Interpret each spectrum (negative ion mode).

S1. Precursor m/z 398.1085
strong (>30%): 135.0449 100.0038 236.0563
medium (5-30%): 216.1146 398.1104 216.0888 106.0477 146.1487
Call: C17H20NO10-; most likely C15H17NO8 as [M+CH3COO]-. No structure assigned. Another ion of the same compound would help confirm this. Confidence 0.89.
Peaks: 398.1104 C17H20NO10- precursor; 236.0563 C11H10NO5-; 216.1146 C14H16O2-•; 135.0449 C8H7O2-; 100.0038 C3H2NO3-

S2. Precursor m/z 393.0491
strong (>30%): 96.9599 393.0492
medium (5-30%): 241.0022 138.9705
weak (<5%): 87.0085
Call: C14H17O11S-; most likely C14H18O11S as [M-H]-. No structure assigned. Class: Organooxygen compounds. Confidence 0.99.
Peaks: 393.0492 C14H17O11S- precursor; 241.0022 C6H9O8S-; 138.9705 C2H3O5S-; 96.9599 HO4S-

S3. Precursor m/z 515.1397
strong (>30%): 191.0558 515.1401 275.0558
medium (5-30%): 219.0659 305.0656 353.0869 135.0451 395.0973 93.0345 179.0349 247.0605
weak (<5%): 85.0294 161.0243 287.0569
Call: Ion formula C22H27O14-; adduct and structure open. Confidence 1.00.
Peaks: 515.1401 C22H27O14- precursor; 395.0973 C18H19O10-; 353.0869 C16H17O9-; 305.0656 C15H13O7-; 275.0558 C14H11O6-; 247.0605 C13H11O5-; 219.0659 C12H11O4-; 191.0558 C7H11O6-; 179.0349 C9H7O4-; 161.0243 C9H5O3-; 135.0451 C8H7O2-; 93.0345 C6H5O-; 85.0294 C4H5O2-
